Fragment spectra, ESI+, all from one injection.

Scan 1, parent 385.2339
mz 81.070 abundance 45 ion C6H9+
mz 93.070 abundance 24 ion C7H9+
mz 95.085 abundance 50 ion C7H11+
mz 107.085 abundance 35 ion C8H11+
mz 109.101 abundance 25 ion C8H13+
mz 121.101 abundance 25
mz 133.101 abundance 26 ion C10H13+
mz 135.117 abundance 51 ion C10H15+
mz 147.117 abundance 35 ion C11H15+
mz 177.052 abundance 579 ion C8H10NaO3+
mz 178.055 abundance 43
mz 231.171 abundance 137 ion C14H24NaO+
mz 267.210 abundance 24 ion C20H27+
mz 313.215 abundance 30 ion C21H29O2+ (CH5NaO2 lost)
mz 321.257 abundance 49
mz 339.267 abundance 55
mz 349.252 abundance 50
mz 367.262 abundance 284
mz 368.265 abundance 40
mz 385.233 abundance 1000 ion C22H34NaO4+ precursor
Result: C22H34NaO4+; most likely C22H34O4 as [M+Na]+. No structure assigned. Likely class: Prenol lipids. RT 6.0 min.

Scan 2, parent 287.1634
mz 81.070 abundance 72 ion C6H9+
mz 93.070 abundance 81 ion C7H9+
mz 105.070 abundance 59 ion C8H9+
mz 107.049 abundance 78 ion C7H7O+
mz 109.101 abundance 49 ion C8H13+
mz 113.059 abundance 359 ion C6H9O2+
mz 133.101 abundance 111 ion C10H13+
mz 135.117 abundance 57 ion C10H15+
mz 139.039 abundance 126 ion C7H7O3+
mz 147.117 abundance 49 ion C11H15+
mz 165.054 abundance 1000 ion C9H9O3+
mz 191.070 abundance 62 ion C11H11O3+ (C7H12 lost)
mz 204.114 abundance 48
mz 205.085 abundance 90 ion C12H13O3+ (C6H10 lost)
mz 209.132 abundance 68 ion C16H17+ (C2H6O3 lost)
mz 219.100 abundance 65 ion C13H15O3+ (C5H8 lost)
mz 231.101 abundance 135 ion C14H15O3+ (C4H8 lost)
mz 232.109 abundance 154 ion C14H16O3+•
mz 233.116 abundance 55
mz 255.137 abundance 57 ion C17H19O2+ (CH4O lost)
mz 269.080 abundance 122
mz 287.163 abundance 658 ion C18H23O3+ precursor
Result: Ion formula C18H23O3+; adduct and structure open. RT 6.0 min.

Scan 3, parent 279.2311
mz 67.054 abundance 730 ion C5H7+
mz 69.070 abundance 278 ion C5H9+
mz 71.085 abundance 136 ion C5H11+
mz 79.054 abundance 151 ion C6H7+
mz 81.070 abundance 1000 ion C6H9+
mz 83.085 abundance 167 ion C6H11+
mz 93.070 abundance 234 ion C7H9+
mz 95.085 abundance 943 ion C7H11+
mz 107.085 abundance 191 ion C8H11+
mz 109.101 abundance 450 ion C8H13+
mz 121.101 abundance 215
mz 123.116 abundance 252 ion C9H15+
mz 135.116 abundance 165 ion C10H15+
mz 137.132 abundance 214 ion C10H17+
mz 149.132 abundance 140 ion C11H17+
mz 217.085 abundance 145
mz 219.065 abundance 450
mz 243.064 abundance 169
mz 250.252 abundance 135
mz 261.075 abundance 182
mz 261.221 abundance 157 ion C18H29O+ (H2O lost)
mz 279.231 abundance 972 ion C18H31O2+ precursor
Result: Ion formula C18H31O2+; adduct and structure open. RT 5.8 min.

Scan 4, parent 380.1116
mz 108.044 abundance 32 ion C6H6NO+
mz 120.044 abundance 58 ion C7H6NO+
mz 162.054 abundance 50 ion C9H8NO2+
mz 191.070 abundance 462 ion C11H11O3+
mz 192.073 abundance 37
mz 217.085 abundance 24 ion C13H13O3+
mz 219.065 abundance 153 ion C12H11O4+
mz 243.065 abundance 31 ion C14H11O4+
mz 261.075 abundance 61 ion C14H13O5+
mz 271.059 abundance 45 ion C15H11O5+
mz 319.083 abundance 36
mz 320.090 abundance 27 ion C19H14NO4+ (C2H4O2 lost)
mz 334.106 abundance 188 ion C20H16NO4+ (CH2O2 lost)
mz 335.109 abundance 24
mz 337.093 abundance 29
mz 344.091 abundance 60 ion C21H14NO4+ (2 H2O lost)
mz 347.078 abundance 87 ion C20H13NO5+•
mz 352.117 abundance 34 ion C20H18NO5+ (CO lost)
mz 362.101 abundance 199 ion C21H16NO5+ (H2O lost)
mz 363.105 abundance 31
mz 365.088 abundance 39
mz 380.112 abundance 1000 ion C21H18NO6+ precursor
Result: C21H18NO6+; most likely C21H17NO6 as [M+H]+. No structure assigned. RT 5.8 min.

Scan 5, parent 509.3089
mz 69.070 abundance 714 ion C5H9+
mz 81.070 abundance 367 ion C6H9+
mz 83.085 abundance 409 ion C6H11+
mz 93.070 abundance 494 ion C7H9+
mz 95.049 abundance 310 ion C6H7O+
mz 95.085 abundance 1000 ion C7H11+
mz 107.085 abundance 346 ion C8H11+
mz 113.096 abundance 281 ion C7H13O+
mz 119.085 abundance 414 ion C9H11+
mz 121.064 abundance 420 ion C8H9O+
mz 121.101 abundance 281
mz 125.059 abundance 291 ion C7H9O2+
mz 145.101 abundance 339 ion C11H13+
mz 147.117 abundance 527 ion C11H15+
mz 159.116 abundance 574 ion C12H15+
mz 173.132 abundance 369 ion C13H17+
mz 179.142 abundance 390 ion C12H19O+
mz 243.210 abundance 299 ion C18H27+
mz 455.276 abundance 299
mz 473.288 abundance 357 ion C28H41O6+ (2 H2O lost)
mz 482.123 abundance 453
mz 491.300 abundance 279 ion C28H43O7+ (H2O lost)
Result: Ion formula C28H45O8+; adduct and structure open. RT 5.8 min.

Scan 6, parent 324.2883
mz 60.045 abundance 133 ion C2H6NO+
mz 62.060 abundance 450 ion C2H8NO+
mz 67.054 abundance 66 ion C5H7+
mz 69.070 abundance 74 ion C5H9+
mz 74.060 abundance 114 ion C3H8NO+
mz 79.054 abundance 42 ion C6H7+
mz 81.070 abundance 126 ion C6H9+
mz 83.085 abundance 61 ion C6H11+
mz 93.070 abundance 89 ion C7H9+
mz 95.085 abundance 130 ion C7H11+
mz 97.101 abundance 45 ion C7H13+
mz 107.085 abundance 64 ion C8H11+
mz 109.101 abundance 66 ion C8H13+
mz 121.101 abundance 60
mz 135.117 abundance 50 ion C10H15+
mz 138.091 abundance 44 ion C8H12NO+
mz 276.268 abundance 47 ion C19H34N+ (CH4O2 lost)
mz 278.283 abundance 52 ion C19H36N+ (CH2O2 lost)
mz 288.268 abundance 125 ion C20H34N+ (2 H2O lost)
mz 306.278 abundance 1000 ion C20H36NO+ (H2O lost)
mz 307.284 abundance 120
mz 324.289 abundance 760 ion C20H38NO2+ precursor
Result: [M+H]+ of NAE 18:2, C20H37NO2 (rule-based lipid annotation). RT 5.9 min.

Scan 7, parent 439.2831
mz 67.054 abundance 141 ion C5H7+
mz 69.070 abundance 161 ion C5H9+
mz 81.070 abundance 226 ion C6H9+
mz 85.065 abundance 351 ion C5H9O+
mz 95.085 abundance 218 ion C7H11+
mz 97.065 abundance 152 ion C6H9O+
mz 99.080 abundance 183 ion C6H11O+
mz 107.085 abundance 220 ion C8H11+
mz 109.101 abundance 297 ion C8H13+
mz 111.080 abundance 307 ion C7H11O+
mz 113.059 abundance 196 ion C6H9O2+
mz 121.101 abundance 178
mz 123.117 abundance 160 ion C9H15+
mz 145.101 abundance 192 ion C11H13+
mz 173.096 abundance 203 ion C12H13O+
mz 189.091 abundance 140 ion C12H13O2+
mz 283.169 abundance 386 ion C19H23O2+
mz 284.176 abundance 333 ion C19H24O2+•
mz 285.183 abundance 137
mz 297.184 abundance 294 ion C20H25O2+
mz 421.273 abundance 355 ion C28H37O3+ (H2O lost)
mz 439.284 abundance 1000 ion C28H39O4+ precursor
Result: Ion formula C28H39O4+; adduct and structure open. Likely class: Steroids and steroid derivatives. RT 5.9 min.

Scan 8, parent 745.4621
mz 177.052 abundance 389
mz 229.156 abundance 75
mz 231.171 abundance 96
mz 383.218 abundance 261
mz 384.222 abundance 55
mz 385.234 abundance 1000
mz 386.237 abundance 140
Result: Not annotated. RT 5.8 min.

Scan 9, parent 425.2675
mz 95.085 abundance 65 ion C7H11+
mz 107.085 abundance 59 ion C8H11+
mz 109.065 abundance 58 ion C7H9O+
mz 109.101 abundance 56 ion C8H13+
mz 121.064 abundance 189 ion C8H9O+
mz 123.080 abundance 87 ion C8H11O+
mz 137.096 abundance 61 ion C9H13O+
mz 165.091 abundance 79 ion C10H13O2+
mz 173.096 abundance 67 ion C12H13O+
mz 179.106 abundance 108 ion C11H15O2+
mz 199.148 abundance 55 ion C15H19+
mz 209.132 abundance 59 ion C16H17+
mz 227.142 abundance 638 ion C16H19O+
mz 228.146 abundance 75
mz 265.158 abundance 63 ion C19H21O+
mz 283.169 abundance 57 ion C19H23O2+
mz 311.200 abundance 256 ion C21H27O2+
mz 385.234 abundance 115
mz 389.245 abundance 79 ion C27H33O2+ (2 H2O lost)
mz 407.256 abundance 1000 ion C27H35O3+ (H2O lost)
mz 408.260 abundance 196
mz 425.264 abundance 246 ion C27H37O4+ precursor
Result: Ion formula C27H37O4+; adduct and structure open. RT 5.9 min.

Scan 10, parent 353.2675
mz 67.054 abundance 434 ion C5H7+
mz 81.070 abundance 659 ion C6H9+
mz 93.070 abundance 308 ion C7H9+
mz 95.085 abundance 624 ion C7H11+
mz 107.085 abundance 306 ion C8H11+
mz 109.101 abundance 391 ion C8H13+
mz 121.101 abundance 350
mz 123.117 abundance 278 ion C9H15+
mz 131.085 abundance 166 ion C10H11+
mz 133.101 abundance 173 ion C10H13+
mz 135.116 abundance 368 ion C10H15+
mz 145.101 abundance 176 ion C11H13+
mz 147.116 abundance 165 ion C11H15+
mz 149.132 abundance 263 ion C11H17+
mz 159.116 abundance 209 ion C12H15+
mz 161.132 abundance 168 ion C12H17+
mz 163.148 abundance 174 ion C12H19+
mz 173.132 abundance 213 ion C13H17+
mz 185.153 abundance 160 ion C11H21O2+
mz 243.210 abundance 309 ion C18H27+
mz 261.221 abundance 1000 ion C18H29O+ (C3H8O3 lost)
mz 353.269 abundance 200 ion C21H37O4+ precursor
Result: Ion formula C21H37O4+; adduct and structure open. RT 5.8 min.

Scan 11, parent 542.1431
mz 498.057 abundance 43
mz 499.064 abundance 102
mz 500.068 abundance 68
mz 506.122 abundance 1000 ion C30H20NO7+ (2 H2O lost)
mz 507.126 abundance 212
mz 509.109 abundance 346 ion C29H19NO8+•
mz 510.112 abundance 55
mz 524.132 abundance 590 ion C30H22NO8+ (H2O lost)
mz 525.137 abundance 115
mz 527.120 abundance 150 ion C29H21NO9+•
mz 542.144 abundance 312 ion C30H24NO9+ precursor
Result: C30H24NO9+; most likely C30H23NO9 as [M+H]+. No structure assigned. RT 5.9 min.
Chance of each structure for C30H23NO9 [M+H]+: CC=CC=Cc1cc2cc3c(c(O)c2c(=O)[nH]1)C1(CC3)C(=O)c2c(O)c3c(c(O)c2C1O)C(=O)C=C(OC)C3=O 0.22; COC1=C(C(=O)O)C(C)C2(O)C3Nc4c(cc(O)c5c4C(=O)c4c(O)ccc(O)c4C5=O)C2C1c1ccccc13 0.06; other 0.72

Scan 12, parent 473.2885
mz 69.070 abundance 209 ion C5H9+
mz 81.070 abundance 176 ion C6H9+
mz 93.070 abundance 163 ion C7H9+
mz 95.085 abundance 266 ion C7H11+
mz 107.085 abundance 456 ion C8H11+
mz 109.101 abundance 232 ion C8H13+
mz 111.080 abundance 153 ion C7H11O+
mz 119.085 abundance 185 ion C9H11+
mz 121.101 abundance 285
mz 123.116 abundance 185 ion C9H15+
mz 133.101 abundance 240 ion C10H13+
mz 135.117 abundance 224 ion C10H15+
mz 139.075 abundance 189 ion C8H11O2+
mz 145.101 abundance 204 ion C11H13+
mz 147.117 abundance 332 ion C11H15+
mz 159.116 abundance 237 ion C12H15+
mz 167.070 abundance 1000 ion C9H11O3+
mz 215.179 abundance 247 ion C16H23+
mz 409.272 abundance 152 ion C27H37O3+ (CH2O2 + H2O lost)
mz 437.267 abundance 299 ion C28H37O4+ (2 H2O lost)
mz 455.275 abundance 233
mz 473.285 abundance 415 ion C28H41O6+ precursor
Result: Ion formula C28H41O6+; adduct and structure open. RT 6.0 min.

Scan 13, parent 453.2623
mz 69.070 abundance 379 ion C5H9+
mz 81.070 abundance 506 ion C6H9+
mz 93.070 abundance 277 ion C7H9+
mz 95.085 abundance 473 ion C7H11+
mz 99.080 abundance 558 ion C6H11O+
mz 107.085 abundance 375 ion C8H11+
mz 109.101 abundance 972 ion C8H13+
mz 121.101 abundance 297
mz 135.116 abundance 242 ion C10H15+
mz 137.059 abundance 403 ion C8H9O2+
mz 137.096 abundance 243 ion C9H13O+
mz 155.106 abundance 279 ion C9H15O2+
mz 161.096 abundance 496 ion C11H13O+
mz 163.075 abundance 287 ion C10H11O2+
mz 189.091 abundance 350 ion C12H13O2+
mz 205.086 abundance 460 ion C12H13O3+
mz 279.137 abundance 401 ion C19H19O2+
mz 281.153 abundance 501 ion C19H21O2+
mz 297.148 abundance 265 ion C19H21O3+
mz 299.164 abundance 347 ion C19H23O3+
mz 435.251 abundance 519 ion C28H35O4+ (H2O lost)
mz 453.264 abundance 1000 ion C28H37O5+ precursor
Result: Ion formula C28H37O5+; adduct and structure open. RT 5.9 min.

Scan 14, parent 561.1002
mz 203.033 abundance 87 ion C11H7O4+
mz 245.044 abundance 194 ion C13H9O5+
mz 271.059 abundance 88 ion C15H11O5+
mz 273.039 abundance 294 ion C14H9O6+
mz 275.054 abundance 100 ion C14H11O6+
mz 285.039 abundance 157 ion C15H9O6+
mz 287.054 abundance 122 ion C15H11O6+
mz 325.034 abundance 123 ion C17H9O7+
mz 451.081 abundance 86 ion C27H15O7+
mz 453.098 abundance 78
mz 469.091 abundance 143 ion C27H17O8+ (C2H4O4 lost)
mz 471.107 abundance 86 ion C27H19O8+ (C2H2O4 lost)
mz 479.075 abundance 82 ion C28H15O8+ (CH6O4 lost)
mz 481.091 abundance 408 ion C28H17O8+ (CH4O4 lost)
mz 497.085 abundance 596 ion C28H17O9+ (CH2O2 + H2O lost)
mz 498.087 abundance 104
mz 499.101 abundance 260 ion C28H19O9+ (CH2O3 lost)
mz 515.096 abundance 208 ion C28H19O10+ (CH2O2 lost)
mz 525.080 abundance 259 ion C29H17O10+ (2 H2O lost)
mz 543.090 abundance 673 ion C29H19O11+ (H2O lost)
mz 544.094 abundance 109
mz 561.100 abundance 1000 ion C29H21O12+ precursor
Result: C29H21O12+; most likely C29H20O12 as [M+H]+. No structure assigned. RT 5.8 min.
Chance of each structure for C29H20O12 [M+H]+: Alternarlactone B, COc1cc(O)c2c(c1)C1=CC(=O)C3(O)Oc4c(O)cc5oc(=O)c6c(O)cc(OC)cc6c5c4C3C1(C)OC2=O 0.13; Verrulactone E, COc1cc(O)c2c(c1)C1=CC(=O)C3(O)c4c(OC)cc(O)c5c(=O)oc6cc(O)c(O)c(c6c45)C3C1(C)OC2=O 0.10; other 0.77

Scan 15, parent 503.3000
mz 95.085 abundance 62 ion C7H11+
mz 97.065 abundance 86 ion C6H9O+
mz 123.080 abundance 122 ion C8H11O+
mz 149.096 abundance 70 ion C10H13O+
mz 161.096 abundance 75 ion C11H13O+
mz 173.096 abundance 76 ion C12H13O+
mz 201.127 abundance 81 ion C14H17O+
mz 293.189 abundance 91 ion C21H25O+
mz 311.200 abundance 763 ion C21H27O2+
mz 312.203 abundance 93
mz 329.210 abundance 281 ion C21H29O3+
mz 339.194 abundance 193 ion C22H27O3+
mz 357.205 abundance 304 ion C22H29O4+
mz 389.246 abundance 169 ion C27H33O2+
mz 407.257 abundance 545 ion C27H35O3+ (C2H8O4 lost)
mz 408.260 abundance 81
mz 425.267 abundance 1000 ion C27H37O4+ (C2H6O3 lost)
mz 426.270 abundance 159
mz 467.280 abundance 131
mz 485.288 abundance 312 ion C29H41O6+ (H2O lost)
mz 486.117 abundance 103
mz 503.297 abundance 180 ion C29H43O7+ precursor
Result: Ion formula C29H43O7+; adduct and structure open. RT 5.9 min.

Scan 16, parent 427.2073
mz 81.070 abundance 46 ion C6H9+
mz 85.065 abundance 44 ion C5H9O+
mz 95.049 abundance 87 ion C6H7O+
mz 95.085 abundance 42 ion C7H11+
mz 113.096 abundance 75 ion C7H13O+
mz 119.085 abundance 34 ion C9H11+
mz 123.080 abundance 34 ion C8H11O+
mz 133.101 abundance 35 ion C10H13+
mz 157.049 abundance 37 ion C7H9O4+
mz 177.052 abundance 46 ion C8H10NaO3+
mz 205.047 abundance 610 ion C9H10NaO4+
mz 206.050 abundance 39
mz 245.151 abundance 253 ion C14H22NaO2+
mz 267.174 abundance 74 ion C19H23O+
mz 285.185 abundance 47 ion C19H25O2+
mz 313.215 abundance 49 ion C21H29O2+
mz 385.234 abundance 92
mz 386.237 abundance 33
mz 391.262 abundance 47
mz 409.272 abundance 221
mz 410.275 abundance 37
mz 427.208 abundance 1000 ion C23H32NaO6+ precursor
Result: C23H32NaO6+; most likely C23H32O6 as [M+Na]+. No structure assigned. RT 5.8 min.

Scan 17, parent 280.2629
mz 55.054 abundance 37 ion C4H7+
mz 56.050 abundance 45 ion C3H6N+
mz 67.054 abundance 123 ion C5H7+
mz 69.070 abundance 77 ion C5H9+
mz 79.054 abundance 49 ion C6H7+
mz 81.070 abundance 143 ion C6H9+
mz 82.065 abundance 40 ion C5H8N+
mz 83.085 abundance 55 ion C6H11+
mz 86.060 abundance 33 ion C4H8NO+
mz 91.054 abundance 34 ion C7H7+
mz 93.070 abundance 55 ion C7H9+
mz 95.085 abundance 143 ion C7H11+
mz 97.101 abundance 33 ion C7H13+
mz 105.070 abundance 27 ion C8H9+
mz 107.085 abundance 43 ion C8H11+
mz 109.101 abundance 66 ion C8H13+
mz 119.085 abundance 36 ion C9H11+
mz 121.101 abundance 37
mz 133.101 abundance 29 ion C10H13+
mz 250.252 abundance 85 ion C17H32N+ (CH2O lost)
mz 262.252 abundance 54 ion C18H32N+ (H2O lost)
mz 280.263 abundance 1000 ion C18H34NO+ precursor
Result: Ion formula C18H34NO+; adduct and structure open. RT 5.9 min.

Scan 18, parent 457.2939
mz 69.070 abundance 350 ion C5H9+
mz 81.070 abundance 483 ion C6H9+
mz 95.085 abundance 417 ion C7H11+
mz 107.085 abundance 389 ion C8H11+
mz 109.065 abundance 251 ion C7H9O+
mz 109.101 abundance 379 ion C8H13+
mz 119.085 abundance 944 ion C9H11+
mz 121.101 abundance 278
mz 123.117 abundance 289 ion C9H15+
mz 127.075 abundance 280 ion C7H11O2+
mz 135.080 abundance 323 ion C9H11O+
mz 137.096 abundance 288 ion C9H13O+
mz 189.090 abundance 338 ion C12H13O2+
mz 197.132 abundance 248 ion C15H17+
mz 215.142 abundance 300 ion C15H19O+
mz 227.142 abundance 340 ion C16H19O+
mz 243.137 abundance 730 ion C16H19O2+
mz 313.216 abundance 330 ion C21H29O2+
mz 407.257 abundance 1000 ion C27H35O3+ (CH6O2 lost)
mz 425.268 abundance 808 ion C27H37O4+ (CH4O lost)
mz 439.284 abundance 404 ion C28H39O4+ (H2O lost)
mz 457.295 abundance 999 ion C28H41O5+ precursor
Result: Ion formula C28H41O5+; adduct and structure open. RT 5.8 min.

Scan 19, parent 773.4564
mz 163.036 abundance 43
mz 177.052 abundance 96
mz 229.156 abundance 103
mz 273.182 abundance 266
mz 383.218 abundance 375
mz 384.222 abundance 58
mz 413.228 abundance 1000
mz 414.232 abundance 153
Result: No confident match or formula. RT 5.8 min.

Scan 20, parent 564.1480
mz 243.064 abundance 249 ion C14H11O4+
mz 271.059 abundance 111 ion C15H11O5+
mz 272.067 abundance 82
mz 455.111 abundance 49 ion C27H19O7+
mz 470.099 abundance 48
mz 483.106 abundance 51 ion C28H19O8+ (CH7NO3 lost)
mz 485.122 abundance 1000 ion C28H21O8+ (CH5NO3 lost)
mz 486.126 abundance 158
mz 501.117 abundance 44 ion C28H21O9+ (CH5NO2 lost)
mz 529.112 abundance 496 ion C29H21O10+ (H2O + NH3 lost)
mz 530.115 abundance 81
Result: C29H26NO11+; most likely C29H22O11 as [M+NH4]+. No structure assigned. RT 5.9 min.

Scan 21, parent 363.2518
mz 81.070 abundance 463 ion C6H9+
mz 85.065 abundance 206 ion C5H9O+
mz 95.049 abundance 635 ion C6H7O+
mz 95.085 abundance 315 ion C7H11+
mz 99.080 abundance 186 ion C6H11O+
mz 107.085 abundance 151 ion C8H11+
mz 109.101 abundance 361 ion C8H13+
mz 121.101 abundance 133
mz 123.044 abundance 907 ion C7H7O2+
mz 125.059 abundance 189 ion C7H9O2+
mz 155.070 abundance 422 ion C8H11O3+
mz 175.111 abundance 155 ion C12H15O+
mz 185.096 abundance 182 ion C13H13O+
mz 203.106 abundance 197 ion C13H15O2+
mz 209.189 abundance 294 ion C14H25O+
mz 235.132 abundance 335 ion C14H19O3+
mz 285.220 abundance 135 ion C20H29O+ (C2H6O3 lost)
mz 295.205 abundance 165 ion C21H27O+ (CH8O3 lost)
mz 313.215 abundance 327 ion C21H29O2+ (CH6O2 lost)
mz 331.226 abundance 189 ion C21H31O3+ (CH4O lost)
mz 345.241 abundance 262 ion C22H33O3+ (H2O lost)
mz 363.252 abundance 1000 ion C22H35O4+ precursor
Result: Ion formula C22H35O4+; adduct and structure open. RT 5.8 min.

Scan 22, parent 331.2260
mz 67.054 abundance 164 ion C5H7+
mz 69.070 abundance 175 ion C5H9+
mz 81.070 abundance 264 ion C6H9+
mz 93.070 abundance 154 ion C7H9+
mz 95.049 abundance 470 ion C6H7O+
mz 95.085 abundance 307 ion C7H11+
mz 107.085 abundance 266 ion C8H11+
mz 109.101 abundance 1000 ion C8H13+
mz 121.101 abundance 320
mz 123.044 abundance 447 ion C7H7O2+
mz 135.116 abundance 377 ion C10H15+
mz 141.054 abundance 420 ion C7H9O3+
mz 149.059 abundance 203 ion C9H9O2+
mz 149.132 abundance 128 ion C11H17+
mz 189.163 abundance 214 ion C14H21+
mz 191.179 abundance 338 ion C14H23+
mz 221.116 abundance 166 ion C13H17O3+
mz 231.137 abundance 135 ion C15H19O2+
mz 295.205 abundance 244 ion C21H27O+ (2 H2O lost)
mz 313.216 abundance 395 ion C21H29O2+ (H2O lost)
mz 314.219 abundance 145
mz 331.226 abundance 462 ion C21H31O3+ precursor
Result: Ion formula C21H31O3+; adduct and structure open. RT 6.0 min.

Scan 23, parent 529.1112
mz 201.054 abundance 33 ion C12H9O3+
mz 229.049 abundance 36 ion C13H9O4+
mz 230.057 abundance 34 ion C13H10O4+•
mz 243.064 abundance 273 ion C14H11O4+
mz 244.069 abundance 24
mz 257.044 abundance 52 ion C14H9O5+
mz 258.051 abundance 49 ion C14H10O5+•
mz 259.059 abundance 82 ion C14H11O5+
mz 271.059 abundance 58 ion C15H11O5+
mz 272.067 abundance 256 ion C15H12O5+•
mz 273.071 abundance 24
mz 427.118 abundance 35 ion C26H19O6+
mz 455.111 abundance 163 ion C27H19O7+ (C2H2O3 lost)
mz 456.115 abundance 27
mz 470.098 abundance 41 ion C27H18O8+•
mz 483.106 abundance 124 ion C28H19O8+ (CH2O2 lost)
mz 484.110 abundance 28
mz 485.122 abundance 245 ion C28H21O8+ (CO2 lost)
mz 486.098 abundance 44
mz 501.116 abundance 86 ion C28H21O9+ (CO lost)
mz 511.101 abundance 79 ion C29H19O9+ (H2O lost)
mz 529.111 abundance 1000 ion C29H21O10+ precursor
Result: Ion formula C29H21O10+; adduct and structure open. Co-elutes with scan 20, which gives this ion as a fragment: possibly formed in the source. RT 5.9 min.

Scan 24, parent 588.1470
mz 227.070 abundance 152 ion C14H11O3+
mz 229.049 abundance 149 ion C13H9O4+
mz 243.065 abundance 476 ion C14H11O4+
mz 245.080 abundance 138 ion C14H13O4+
mz 257.080 abundance 155 ion C15H13O4+
mz 270.076 abundance 141 ion C15H12NO4+
mz 271.060 abundance 289 ion C15H11O5+
mz 282.075 abundance 1000 ion C16H12NO4+
mz 289.069 abundance 147 ion C15H13O6+
mz 301.069 abundance 162
mz 324.086 abundance 250 ion C18H14NO5+
mz 496.138 abundance 328 ion C29H22NO7+ (C2H4O4 lost)
mz 524.133 abundance 302 ion C30H22NO8+ (CH2O2 + H2O lost)
mz 540.091 abundance 155 ion C29H18NO10+ (C2H8O lost)
mz 542.143 abundance 258 ion C30H24NO9+ (CH2O2 lost)
mz 552.128 abundance 847 ion C31H22NO9+ (2 H2O lost)
mz 553.130 abundance 157
mz 555.114 abundance 714 ion C30H21NO10+•
mz 570.137 abundance 862 ion C31H24NO10+ (H2O lost)
mz 571.142 abundance 163
mz 573.125 abundance 233 ion C30H23NO11+•
mz 588.148 abundance 989 ion C31H26NO11+ precursor
Result: C31H26NO11+; most likely C31H25NO11 as [M+H]+. No structure assigned. RT 6.0 min.

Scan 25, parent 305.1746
mz 81.070 abundance 56 ion C6H9+
mz 93.070 abundance 42 ion C7H9+
mz 113.059 abundance 1000 ion C6H9O2+
mz 114.063 abundance 115
mz 133.101 abundance 52 ion C10H13+
mz 139.039 abundance 45 ion C7H7O3+
mz 147.117 abundance 43 ion C11H15+
mz 165.054 abundance 326 ion C9H9O3+
mz 231.101 abundance 49 ion C14H15O3+ (C4H10O lost)
mz 232.108 abundance 53
mz 245.080 abundance 43
mz 272.067 abundance 54
mz 287.163 abundance 523 ion C18H23O3+ (H2O lost)
mz 288.167 abundance 61
Result: C18H25O4+; most likely C18H24O4 as [M+H]+. No structure assigned. RT 6.0 min.
Chance of each structure for C18H24O4 [M+H]+: prosolanapyrone II, CC=CC=CCCCCC=Cc1cc(OC)c(CO)c(=O)o1 0.09; solanapyrone E, COc1cc(C2C(C)C=CC3CCCCC32)oc(=O)c1CO 0.09; other 0.82

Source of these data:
Organism: Alternaria
Instrument: Q Exactive
Study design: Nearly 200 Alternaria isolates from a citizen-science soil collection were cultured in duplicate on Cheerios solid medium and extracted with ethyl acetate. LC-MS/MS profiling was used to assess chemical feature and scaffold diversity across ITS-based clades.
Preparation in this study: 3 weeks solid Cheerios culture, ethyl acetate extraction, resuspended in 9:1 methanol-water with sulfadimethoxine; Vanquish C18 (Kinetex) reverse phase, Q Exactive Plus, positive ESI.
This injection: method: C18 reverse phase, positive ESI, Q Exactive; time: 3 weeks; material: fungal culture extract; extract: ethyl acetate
Project: Chemical and Genetic Fungal Diversity
